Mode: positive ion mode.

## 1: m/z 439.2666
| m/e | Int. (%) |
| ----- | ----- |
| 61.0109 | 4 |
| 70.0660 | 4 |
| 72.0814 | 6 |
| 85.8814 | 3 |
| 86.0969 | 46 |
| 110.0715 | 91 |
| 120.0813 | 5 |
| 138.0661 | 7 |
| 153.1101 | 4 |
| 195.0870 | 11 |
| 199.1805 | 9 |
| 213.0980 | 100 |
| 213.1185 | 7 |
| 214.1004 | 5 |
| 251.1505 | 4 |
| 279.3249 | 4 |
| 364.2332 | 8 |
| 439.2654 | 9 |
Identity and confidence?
C20H35N6O5+; most likely C20H34N6O5 as [M+H]+. No structure assigned. Likely class: Polypeptides. Elutes at 2.2 min.
Annotated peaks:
  m/z 70.0660 C4H8N+
  m/z 72.0814 C4H10N+
  m/z 86.0969 C5H12N+
  m/z 110.0715 C5H8N3+
  m/z 120.0813 C8H10N+
  m/z 138.0661 C6H8N3O+
  m/z 195.0870 C8H11N4O2+
  m/z 199.1805 C11H23N2O+
  m/z 213.0980 C8H13N4O3+
  m/z 251.1505 C12H19N4O2+
  m/z 439.2654 C20H35N6O5+ precursor
Ranked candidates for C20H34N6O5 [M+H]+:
  CCC(C)C(N)C(=O)NC(C(=O)NC(Cc1cnc[nH]1)C(=O)NCC(=O)O)C(C)CC (in silico) 4%
  CCC(C)C(NC(=O)C(N)CC(C)C)C(=O)NC(Cc1cnc[nH]1)C(=O)NCC(=O)O (in silico) 3%
  CC(C)CC(N)C(=O)NC(CC(C)C)C(=O)NC(Cc1cnc[nH]1)C(=O)NCC(=O)O (in silico) 3%
  CCC(C)C(N)C(=O)NC(CC(C)C)C(=O)NC(Cc1cnc[nH]1)C(=O)NCC(=O)O (in silico) 3%
  none of these 87%

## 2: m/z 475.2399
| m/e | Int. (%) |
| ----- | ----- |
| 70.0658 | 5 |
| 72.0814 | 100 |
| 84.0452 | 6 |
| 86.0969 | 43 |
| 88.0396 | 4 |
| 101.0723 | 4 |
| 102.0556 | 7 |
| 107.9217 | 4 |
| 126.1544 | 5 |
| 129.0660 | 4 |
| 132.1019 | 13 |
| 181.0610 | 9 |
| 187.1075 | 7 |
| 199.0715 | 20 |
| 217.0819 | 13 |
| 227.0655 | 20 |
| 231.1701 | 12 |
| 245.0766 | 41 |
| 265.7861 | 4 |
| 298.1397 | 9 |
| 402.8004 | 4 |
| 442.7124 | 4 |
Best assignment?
C20H35N4O9+; most likely C20H34N4O9 as [M+H]+. No structure assigned. Elutes at 2.4 min.
Annotated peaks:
  m/z 70.0658 C4H8N+
  m/z 72.0814 C4H10N+
  m/z 84.0452 C4H6NO+
  m/z 86.0969 C5H12N+
  m/z 102.0556 C4H8NO2+
  m/z 132.1019 C6H14NO2+
  m/z 181.0610 C8H9N2O3+
  m/z 187.1075 C8H15N2O3+
  m/z 199.0715 C8H11N2O4+
  m/z 217.0819 C8H13N2O5+
  m/z 227.0655 C9H11N2O5+
  m/z 231.1701 C11H23N2O3+
  m/z 245.0766 C9H13N2O6+
  m/z 298.1397 C13H20N3O5+

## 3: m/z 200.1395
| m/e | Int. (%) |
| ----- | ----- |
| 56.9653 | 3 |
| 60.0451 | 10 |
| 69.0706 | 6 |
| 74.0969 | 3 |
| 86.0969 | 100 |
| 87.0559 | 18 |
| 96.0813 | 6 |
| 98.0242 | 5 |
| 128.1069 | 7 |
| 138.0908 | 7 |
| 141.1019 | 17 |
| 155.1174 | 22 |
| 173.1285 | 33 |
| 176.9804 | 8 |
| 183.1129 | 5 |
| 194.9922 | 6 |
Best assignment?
Composition C9H18N3O2+; not identified further. Likely class: Carboxylic acids and derivatives. Elutes at 2.6 min.
Annotated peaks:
  m/z 60.0451 C2H6NO+
  m/z 69.0706 C5H9+
  m/z 86.0969 C5H12N+
  m/z 87.0559 C3H7N2O+
  m/z 96.0813 C6H10N+
  m/z 98.0242 C4H4NO2+
  m/z 128.1069 C7H14NO+ loss of C2H4N2O
  m/z 138.0908 C8H12NO+ loss of CH6N2O
  m/z 141.1019 C7H13N2O+ loss of C2H5NO
  m/z 155.1174 C8H15N2O+ loss of CH3NO
  m/z 173.1285 C8H17N2O2+ loss of HCN
  m/z 183.1129 C9H15N2O2+ loss of NH3

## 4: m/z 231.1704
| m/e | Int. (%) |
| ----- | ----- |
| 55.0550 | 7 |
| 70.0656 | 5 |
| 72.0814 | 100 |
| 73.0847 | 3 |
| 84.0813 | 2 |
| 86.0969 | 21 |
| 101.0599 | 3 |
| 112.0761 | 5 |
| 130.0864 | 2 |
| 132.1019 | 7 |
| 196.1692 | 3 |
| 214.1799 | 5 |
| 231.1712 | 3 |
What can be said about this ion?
C11H23N2O3+; most likely C11H22N2O3 as [M+H]+. No structure assigned. Likely class: Carboxylic acids and derivatives. Elutes at 2.6 min.
Annotated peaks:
  m/z 55.0550 C4H7+
  m/z 70.0656 C4H8N+
  m/z 72.0814 C4H10N+
  m/z 86.0969 C5H12N+
  m/z 112.0761 C6H10NO+
  m/z 132.1019 C6H14NO2+ loss of C5H9NO
  m/z 231.1712 C11H23N2O3+ precursor
Ranked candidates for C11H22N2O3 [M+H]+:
  Valylleucine, CC(C)CC(NC(=O)C(N)C(C)C)C(=O)O 8%
  ValylIsoleucine, CCC(C)C(NC(=O)C(N)C(C)C)C(=O)O 5%
  none of these 87%

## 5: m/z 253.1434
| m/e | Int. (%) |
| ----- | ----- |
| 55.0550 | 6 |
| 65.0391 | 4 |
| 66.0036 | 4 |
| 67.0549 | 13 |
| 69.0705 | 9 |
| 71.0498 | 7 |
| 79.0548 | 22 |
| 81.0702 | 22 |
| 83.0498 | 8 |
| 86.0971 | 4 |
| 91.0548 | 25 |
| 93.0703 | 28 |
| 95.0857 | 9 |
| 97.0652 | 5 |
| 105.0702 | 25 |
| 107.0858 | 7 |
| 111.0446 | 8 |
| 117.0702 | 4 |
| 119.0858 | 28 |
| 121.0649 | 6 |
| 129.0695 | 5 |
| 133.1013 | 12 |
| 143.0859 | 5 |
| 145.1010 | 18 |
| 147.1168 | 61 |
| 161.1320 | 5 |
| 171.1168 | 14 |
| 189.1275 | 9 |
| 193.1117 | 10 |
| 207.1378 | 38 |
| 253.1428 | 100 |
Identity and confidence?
C14H21O4+; most likely C14H20O4 as [M+H]+. No structure assigned. Elutes at 2.7 min.
Annotated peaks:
  m/z 55.0550 C4H7+
  m/z 65.0391 C5H5+
  m/z 67.0549 C5H7+
  m/z 69.0705 C5H9+
  m/z 71.0498 C4H7O+
  m/z 79.0548 C6H7+
  m/z 81.0702 C6H9+
  m/z 83.0498 C5H7O+
  m/z 91.0548 C7H7+
  m/z 93.0703 C7H9+
  m/z 95.0857 C7H11+
  m/z 97.0652 C6H9O+
  m/z 105.0702 C8H9+
  m/z 107.0858 C8H11+
  m/z 111.0446 C6H7O2+
  m/z 117.0702 C9H9+
  m/z 119.0858 C9H11+
  m/z 121.0649 C8H9O+
  m/z 129.0695 C10H9+
  m/z 133.1013 C10H13+
  m/z 143.0859 C11H11+
  m/z 145.1010 C11H13+
  m/z 147.1168 C11H15+
  m/z 161.1320 C12H17+ loss of C2H4O4
  m/z 171.1168 C13H15+ loss of CH6O4
  m/z 189.1275 C13H17O+ loss of CH2O2 + H2O
  m/z 207.1378 C13H19O2+ loss of CH2O2
  m/z 253.1428 C14H21O4+ precursor

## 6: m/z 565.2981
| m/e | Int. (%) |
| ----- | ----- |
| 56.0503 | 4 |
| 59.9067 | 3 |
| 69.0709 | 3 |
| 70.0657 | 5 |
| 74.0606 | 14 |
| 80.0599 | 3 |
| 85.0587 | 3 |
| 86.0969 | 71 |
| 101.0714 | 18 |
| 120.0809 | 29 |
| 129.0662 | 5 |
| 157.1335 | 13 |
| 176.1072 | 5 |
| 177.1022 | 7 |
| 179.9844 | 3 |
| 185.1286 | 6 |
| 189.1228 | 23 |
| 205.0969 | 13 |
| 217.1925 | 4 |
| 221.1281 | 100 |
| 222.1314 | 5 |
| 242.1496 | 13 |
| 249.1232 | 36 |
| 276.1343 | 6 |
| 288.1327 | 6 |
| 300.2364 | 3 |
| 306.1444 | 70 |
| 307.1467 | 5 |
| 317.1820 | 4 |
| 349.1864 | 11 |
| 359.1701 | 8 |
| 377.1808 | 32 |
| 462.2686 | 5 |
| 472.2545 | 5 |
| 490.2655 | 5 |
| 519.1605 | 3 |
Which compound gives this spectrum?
C26H41N6O8+; most likely C26H40N6O8 as [M+H]+. No structure assigned. Likely class: Polypeptides. Elutes at 2.8 min.
Annotated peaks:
  m/z 56.0503 C3H6N+
  m/z 70.0657 C4H8N+
  m/z 74.0606 C3H8NO+
  m/z 86.0969 C5H12N+
  m/z 101.0714 C4H9N2O+
  m/z 120.0809 C8H10N+
  m/z 129.0662 C5H9N2O2+
  m/z 157.1335 C8H17N2O+
  m/z 176.1072 C11H14NO+
  m/z 177.1022 C10H13N2O+
  m/z 185.1286 C9H17N2O2+
  m/z 189.1228 C8H17N2O3+
  m/z 205.0969 C11H13N2O2+
  m/z 221.1281 C12H17N2O2+
  m/z 242.1496 C11H20N3O3+
  m/z 249.1232 C13H17N2O3+
  m/z 276.1343 C14H18N3O3+
  m/z 306.1444 C15H20N3O4+
  m/z 359.1701 C17H27O8+
  m/z 377.1808 C18H25N4O5+
  m/z 472.2545 C24H34N5O5+ loss of C2H7NO3
  m/z 490.2655 C24H36N5O6+ loss of C2H5NO2

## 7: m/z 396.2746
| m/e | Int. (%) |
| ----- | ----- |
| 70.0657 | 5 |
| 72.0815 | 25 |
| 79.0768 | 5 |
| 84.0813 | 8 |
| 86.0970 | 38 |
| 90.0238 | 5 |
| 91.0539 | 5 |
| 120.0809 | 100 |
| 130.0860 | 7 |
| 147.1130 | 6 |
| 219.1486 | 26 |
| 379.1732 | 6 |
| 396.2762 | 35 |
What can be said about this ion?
Composition C22H38NO5+; not identified further. Elutes at 2.9 min.
Annotated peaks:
  m/z 70.0657 C4H8N+
  m/z 72.0815 C4H10N+
  m/z 84.0813 C5H10N+
  m/z 86.0970 C5H12N+
  m/z 91.0539 C7H7+
  m/z 120.0809 C8H10N+
  m/z 130.0860 C6H12NO2+
  m/z 396.2762 C22H38NO5+ precursor

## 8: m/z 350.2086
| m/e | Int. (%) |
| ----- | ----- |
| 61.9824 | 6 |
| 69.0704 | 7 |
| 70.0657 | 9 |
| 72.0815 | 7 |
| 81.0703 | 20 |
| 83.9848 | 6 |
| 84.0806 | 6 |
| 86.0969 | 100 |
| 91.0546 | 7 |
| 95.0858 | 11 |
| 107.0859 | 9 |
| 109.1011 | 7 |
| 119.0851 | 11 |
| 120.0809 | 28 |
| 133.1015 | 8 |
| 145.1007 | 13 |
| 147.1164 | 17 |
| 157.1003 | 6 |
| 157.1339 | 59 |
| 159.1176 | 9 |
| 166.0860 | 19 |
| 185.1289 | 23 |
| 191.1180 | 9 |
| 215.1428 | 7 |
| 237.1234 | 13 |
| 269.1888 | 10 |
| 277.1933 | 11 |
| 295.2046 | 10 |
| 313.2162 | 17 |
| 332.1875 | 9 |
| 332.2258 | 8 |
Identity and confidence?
C18H28N3O4+; most likely C18H27N3O4 as [M+H]+. No structure assigned. Likely class: Polypeptides. Elutes at 2.9 min.
Annotated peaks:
  m/z 69.0704 C5H9+
  m/z 70.0657 C4H8N+
  m/z 72.0815 C4H10N+
  m/z 81.0703 C6H9+
  m/z 84.0806 C5H10N+
  m/z 86.0969 C5H12N+
  m/z 91.0546 C7H7+
  m/z 95.0858 C7H11+
  m/z 107.0859 C8H11+
  m/z 109.1011 C8H13+
  m/z 119.0851 C9H11+
  m/z 120.0809 C8H10N+
  m/z 133.1015 C10H13+
  m/z 145.1007 C11H13+
  m/z 147.1164 C11H15+
  m/z 157.1339 C8H17N2O+
  m/z 159.1176 C12H15+
  m/z 166.0860 C9H12NO2+
  m/z 185.1289 C9H17N2O2+
  m/z 191.1180 C11H15N2O+
  m/z 215.1428 C15H19O+
  m/z 237.1234 C12H17N2O3+

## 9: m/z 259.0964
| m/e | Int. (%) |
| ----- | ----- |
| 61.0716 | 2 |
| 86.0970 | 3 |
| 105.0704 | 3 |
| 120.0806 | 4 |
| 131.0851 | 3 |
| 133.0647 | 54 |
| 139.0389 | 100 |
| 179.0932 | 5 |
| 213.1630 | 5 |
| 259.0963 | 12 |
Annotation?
Composition C15H15O4+; not identified further. Elutes at 2.9 min.
Annotated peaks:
  m/z 133.0647 C9H9O+
  m/z 139.0389 C7H7O3+
  m/z 259.0963 C15H15O4+ precursor

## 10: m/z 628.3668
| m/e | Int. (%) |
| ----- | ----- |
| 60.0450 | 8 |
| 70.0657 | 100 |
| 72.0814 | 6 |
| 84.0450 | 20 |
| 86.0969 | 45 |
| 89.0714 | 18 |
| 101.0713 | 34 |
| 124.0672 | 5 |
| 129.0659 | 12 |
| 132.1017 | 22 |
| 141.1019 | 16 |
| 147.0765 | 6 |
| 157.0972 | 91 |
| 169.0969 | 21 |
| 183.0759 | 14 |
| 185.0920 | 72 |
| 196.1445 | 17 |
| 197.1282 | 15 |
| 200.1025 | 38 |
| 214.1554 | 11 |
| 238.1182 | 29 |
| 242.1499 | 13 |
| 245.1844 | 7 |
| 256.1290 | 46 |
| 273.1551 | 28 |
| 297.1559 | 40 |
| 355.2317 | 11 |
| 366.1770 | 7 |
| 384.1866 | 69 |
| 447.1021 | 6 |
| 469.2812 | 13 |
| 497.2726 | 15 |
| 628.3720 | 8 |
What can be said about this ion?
C28H50N7O9+; most likely C28H49N7O9 as [M+H]+. No structure assigned. Likely class: Polypeptides. Elutes at 2.9 min.
Annotated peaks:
  m/z 60.0450 C2H6NO+
  m/z 70.0657 C4H8N+
  m/z 72.0814 C4H10N+
  m/z 84.0450 C4H6NO+
  m/z 86.0969 C5H12N+
  m/z 89.0714 C3H9N2O+
  m/z 101.0713 C4H9N2O+
  m/z 129.0659 C5H9N2O2+
  m/z 132.1017 C6H14NO2+
  m/z 141.1019 C7H13N2O+
  m/z 147.0765 C5H11N2O3+
  m/z 157.0972 C7H13N2O2+
  m/z 169.0969 C8H13N2O2+
  m/z 183.0759 C8H11N2O3+
  m/z 185.0920 C8H13N2O3+
  m/z 196.1445 C10H18N3O+
  m/z 197.1282 C10H17N2O2+
  m/z 200.1025 C8H14N3O3+
  m/z 214.1554 C10H20N3O2+
  m/z 238.1182 C11H16N3O3+
  m/z 242.1499 C11H20N3O3+
  m/z 256.1290 C11H18N3O4+
  m/z 273.1551 C11H21N4O4+
  m/z 297.1559 C13H21N4O4+
  m/z 384.1866 C16H26N5O6+
  m/z 497.2726 C22H37N6O7+
  m/z 628.3720 C28H50N7O9+ precursor

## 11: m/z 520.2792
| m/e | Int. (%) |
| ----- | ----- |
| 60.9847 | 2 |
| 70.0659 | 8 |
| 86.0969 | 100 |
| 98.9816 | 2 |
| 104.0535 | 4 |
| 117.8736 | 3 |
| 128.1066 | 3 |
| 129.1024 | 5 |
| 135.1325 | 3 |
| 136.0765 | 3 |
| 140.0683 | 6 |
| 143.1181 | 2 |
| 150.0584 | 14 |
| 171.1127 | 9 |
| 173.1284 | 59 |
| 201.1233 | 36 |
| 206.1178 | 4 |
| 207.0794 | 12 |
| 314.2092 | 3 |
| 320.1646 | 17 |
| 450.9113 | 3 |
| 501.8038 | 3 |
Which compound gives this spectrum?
C22H42N5O7S+; most likely C22H41N5O7S as [M+H]+. No structure assigned. Likely class: Polypeptides. Elutes at 3.0 min.
Annotated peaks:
  m/z 70.0659 C4H8N+
  m/z 86.0969 C5H12N+
  m/z 129.1024 C6H13N2O+
  m/z 150.0584 C5H12NO2S+
  m/z 171.1127 C8H15N2O2+
  m/z 173.1284 C8H17N2O2+
  m/z 201.1233 C9H17N2O3+
  m/z 206.1178 C12H16NO2+
  m/z 207.0794 C7H15N2O3S+
  m/z 320.1646 C13H26N3O4S+

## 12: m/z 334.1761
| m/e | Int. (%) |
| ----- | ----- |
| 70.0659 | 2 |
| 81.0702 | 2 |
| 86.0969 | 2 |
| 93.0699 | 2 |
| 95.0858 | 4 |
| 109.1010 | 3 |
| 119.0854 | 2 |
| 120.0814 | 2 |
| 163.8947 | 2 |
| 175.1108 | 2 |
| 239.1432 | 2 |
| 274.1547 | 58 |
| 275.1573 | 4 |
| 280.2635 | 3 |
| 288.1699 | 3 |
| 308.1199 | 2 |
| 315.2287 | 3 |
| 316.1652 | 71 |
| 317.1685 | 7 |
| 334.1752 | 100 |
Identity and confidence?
Best ion formula, uncertain: C17H24N3O4+. Elutes at 3.0 min.
Annotated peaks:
  m/z 95.0858 C7H11+
  m/z 274.1547 C15H20N3O2+ loss of C2H4O2
  m/z 288.1699 C16H22N3O2+ loss of CH2O2
  m/z 316.1652 C17H22N3O3+ loss of H2O
  m/z 334.1752 C17H24N3O4+ precursor

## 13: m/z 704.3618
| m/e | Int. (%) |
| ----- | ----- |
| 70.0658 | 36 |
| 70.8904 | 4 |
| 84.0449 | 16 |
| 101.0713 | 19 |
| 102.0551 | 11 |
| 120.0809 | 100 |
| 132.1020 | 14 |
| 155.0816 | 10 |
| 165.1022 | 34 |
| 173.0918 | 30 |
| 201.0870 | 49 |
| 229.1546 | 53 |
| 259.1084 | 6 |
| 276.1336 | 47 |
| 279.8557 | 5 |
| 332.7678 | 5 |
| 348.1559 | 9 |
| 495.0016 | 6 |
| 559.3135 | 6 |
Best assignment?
C33H50N7O10+; most likely C33H49N7O10 as [M+H]+. No structure assigned. Likely class: Polypeptides. Elutes at 3.1 min.
Annotated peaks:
  m/z 70.0658 C4H8N+
  m/z 84.0449 C4H6NO+
  m/z 101.0713 C4H9N2O+
  m/z 102.0551 C4H8NO2+
  m/z 120.0809 C8H10N+
  m/z 132.1020 C6H14NO2+
  m/z 155.0816 C7H11N2O2+
  m/z 165.1022 C9H13N2O+
  m/z 173.0918 C7H13N2O3+
  m/z 201.0870 C8H13N2O4+
  m/z 229.1546 C11H21N2O3+
  m/z 259.1084 C14H15N2O3+
  m/z 276.1336 C14H18N3O3+
  m/z 559.3135 C29H43N4O7+

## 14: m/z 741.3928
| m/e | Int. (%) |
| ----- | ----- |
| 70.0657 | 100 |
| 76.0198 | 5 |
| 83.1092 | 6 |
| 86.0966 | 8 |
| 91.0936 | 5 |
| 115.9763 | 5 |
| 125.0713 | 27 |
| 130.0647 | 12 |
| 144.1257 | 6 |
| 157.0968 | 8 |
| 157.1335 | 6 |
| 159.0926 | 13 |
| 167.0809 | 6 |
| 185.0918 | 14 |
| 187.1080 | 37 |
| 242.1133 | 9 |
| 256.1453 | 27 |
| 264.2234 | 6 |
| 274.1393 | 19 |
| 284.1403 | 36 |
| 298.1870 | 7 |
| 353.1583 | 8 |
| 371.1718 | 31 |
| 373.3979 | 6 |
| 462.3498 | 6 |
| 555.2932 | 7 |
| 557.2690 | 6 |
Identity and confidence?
C36H53N8O9+; most likely C36H52N8O9 as [M+H]+. No structure assigned. Likely class: Polypeptides. Elutes at 3.3 min.
Annotated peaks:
  m/z 70.0657 C4H8N+
  m/z 86.0966 C5H12N+
  m/z 125.0713 C6H9N2O+
  m/z 130.0647 C9H8N+
  m/z 157.0968 C7H13N2O2+
  m/z 157.1335 C8H17N2O+
  m/z 159.0926 C10H11N2+
  m/z 167.0809 C8H11N2O2+
  m/z 185.0918 C8H13N2O3+
  m/z 187.1080 C8H15N2O3+
  m/z 242.1133 C10H16N3O4+
  m/z 256.1453 C15H18N3O+
  m/z 274.1393 C11H20N3O5+
  m/z 284.1403 C16H18N3O2+
  m/z 555.2932 C28H39N6O6+
  m/z 557.2690 C22H37N8O9+

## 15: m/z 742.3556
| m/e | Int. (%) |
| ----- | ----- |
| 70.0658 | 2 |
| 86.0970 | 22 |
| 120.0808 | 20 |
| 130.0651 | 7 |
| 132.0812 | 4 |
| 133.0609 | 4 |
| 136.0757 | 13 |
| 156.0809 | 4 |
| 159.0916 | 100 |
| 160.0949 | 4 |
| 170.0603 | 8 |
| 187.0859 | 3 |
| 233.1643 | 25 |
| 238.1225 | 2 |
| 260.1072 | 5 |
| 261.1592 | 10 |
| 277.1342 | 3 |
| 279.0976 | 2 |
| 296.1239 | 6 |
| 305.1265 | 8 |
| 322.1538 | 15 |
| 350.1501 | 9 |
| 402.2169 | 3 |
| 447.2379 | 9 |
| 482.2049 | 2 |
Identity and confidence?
C39H48N7O8+; most likely C39H47N7O8 as [M+H]+. No structure assigned. Elutes at 3.5 min.
Annotated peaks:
  m/z 86.0970 C5H12N+
  m/z 120.0808 C8H10N+
  m/z 130.0651 C9H8N+
  m/z 133.0609 C4H9N2O3+
  m/z 136.0757 C8H10NO+
  m/z 159.0916 C10H11N2+
  m/z 170.0603 C11H8NO+
  m/z 233.1643 C14H21N2O+
  m/z 260.1072 C18H14NO+
  m/z 261.1592 C15H21N2O2+
  m/z 296.1239 C13H18N3O5+
  m/z 350.1501 C20H20N3O3+

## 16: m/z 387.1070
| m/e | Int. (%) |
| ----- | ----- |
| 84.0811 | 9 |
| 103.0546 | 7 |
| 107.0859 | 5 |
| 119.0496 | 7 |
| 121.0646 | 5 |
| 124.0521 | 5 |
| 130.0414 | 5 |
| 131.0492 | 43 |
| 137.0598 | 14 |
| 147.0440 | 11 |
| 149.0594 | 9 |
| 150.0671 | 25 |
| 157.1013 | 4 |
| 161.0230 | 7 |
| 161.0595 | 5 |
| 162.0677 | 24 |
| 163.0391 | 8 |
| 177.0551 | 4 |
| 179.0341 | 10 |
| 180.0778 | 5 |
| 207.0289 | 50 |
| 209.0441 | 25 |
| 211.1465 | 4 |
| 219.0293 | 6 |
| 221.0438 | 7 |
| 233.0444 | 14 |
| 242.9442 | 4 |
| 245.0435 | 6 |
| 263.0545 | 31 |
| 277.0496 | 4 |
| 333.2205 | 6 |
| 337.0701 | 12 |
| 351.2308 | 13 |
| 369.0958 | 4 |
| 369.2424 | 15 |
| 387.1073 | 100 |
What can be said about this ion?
Formula C20H18O8 ([M+H]+), rings plus double bonds: 12. No structure assigned. Elutes at 3.8 min.
Annotated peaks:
  m/z 103.0546 C8H7+
  m/z 107.0859 C8H11+
  m/z 119.0496 C8H7O+
  m/z 121.0646 C8H9O+
  m/z 130.0414 C9H6O+•
  m/z 131.0492 C9H7O+
  m/z 137.0598 C8H9O2+
  m/z 147.0440 C9H7O2+
  m/z 149.0594 C9H9O2+
  m/z 150.0671 C9H10O2+•
  m/z 157.1013 C12H13+
  m/z 161.0230 C9H5O3+
  m/z 161.0595 C10H9O2+
  m/z 162.0677 C10H10O2+•
  m/z 163.0391 C9H7O3+
  m/z 177.0551 C10H9O3+
  m/z 179.0341 C9H7O4+
  m/z 207.0289 C10H7O5+
  m/z 209.0441 C10H9O5+
  m/z 219.0293 C11H7O5+
  m/z 221.0438 C11H9O5+
  m/z 233.0444 C12H9O5+
  m/z 263.0545 C13H11O6+
  m/z 277.0496 C17H9O4+
  m/z 337.0701 C19H13O6+ loss of CH6O2
  m/z 369.0958 C20H17O7+ loss of H2O
  m/z 387.1073 C20H19O8+ precursor

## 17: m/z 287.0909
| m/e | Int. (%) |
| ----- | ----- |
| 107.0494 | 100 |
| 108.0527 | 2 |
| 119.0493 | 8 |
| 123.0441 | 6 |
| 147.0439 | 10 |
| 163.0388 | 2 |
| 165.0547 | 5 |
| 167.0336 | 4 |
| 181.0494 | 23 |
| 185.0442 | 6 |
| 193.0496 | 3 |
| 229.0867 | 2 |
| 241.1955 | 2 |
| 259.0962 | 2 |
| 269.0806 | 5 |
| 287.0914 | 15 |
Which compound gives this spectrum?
C16H15O5+; most likely C16H14O5 as [M+H]+. No structure assigned. Elutes at 4.0 min.
Annotated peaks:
  m/z 107.0494 C7H7O+
  m/z 119.0493 C8H7O+
  m/z 123.0441 C7H7O2+
  m/z 147.0439 C9H7O2+
  m/z 165.0547 C9H9O3+
  m/z 167.0336 C8H7O4+
  m/z 181.0494 C9H9O4+
  m/z 185.0442 C8H9O5+
  m/z 269.0806 C16H13O4+ loss of H2O
  m/z 287.0914 C16H15O5+ precursor

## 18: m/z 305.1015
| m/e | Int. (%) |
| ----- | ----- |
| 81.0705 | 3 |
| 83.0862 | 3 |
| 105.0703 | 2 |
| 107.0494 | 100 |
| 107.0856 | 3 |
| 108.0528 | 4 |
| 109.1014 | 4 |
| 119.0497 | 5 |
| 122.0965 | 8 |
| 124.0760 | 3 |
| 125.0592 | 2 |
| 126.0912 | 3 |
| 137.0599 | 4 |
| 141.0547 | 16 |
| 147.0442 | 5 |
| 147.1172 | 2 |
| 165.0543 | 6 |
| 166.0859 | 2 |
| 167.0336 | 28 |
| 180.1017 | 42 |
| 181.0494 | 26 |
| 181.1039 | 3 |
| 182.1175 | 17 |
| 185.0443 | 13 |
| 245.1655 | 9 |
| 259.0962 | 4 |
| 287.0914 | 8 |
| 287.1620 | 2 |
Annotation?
C16H17O6+; most likely C16H16O6 as [M+H]+. No structure assigned. Elutes at 4.1 min.
Annotated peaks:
  m/z 107.0494 C7H7O+
  m/z 109.1014 C8H13+
  m/z 119.0497 C8H7O+
  m/z 141.0547 C7H9O3+
  m/z 147.0442 C9H7O2+
  m/z 165.0543 C9H9O3+
  m/z 167.0336 C8H7O4+
  m/z 181.0494 C9H9O4+
  m/z 185.0443 C8H9O5+
  m/z 259.0962 C15H15O4+ loss of CH2O2
  m/z 287.0914 C16H15O5+ loss of H2O
Ranked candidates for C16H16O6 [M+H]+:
  COc1cc(O)c(C(=O)C(O)Cc2ccc(O)cc2)c(O)c1 23%
  COc1cc(O)cc(O)c1C(=O)C(O)Cc1ccc(O)cc1 9%
  none of these 68%

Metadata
Species: Rattus norvegicus
Acquired on: Q Exactive
Sample: extract: methanol-water methanol-water (1:1); method: C18 reverse phase, positive mode, Q Exactive; latitude and longitude as deposited: 42.06 N, 87.67 W; treatment: prebiotic diet (GOS and polydextrose); material: feces; time: time point 2; strain: Sprague Dawley
Title: ONR Primary - Stool and Plasma
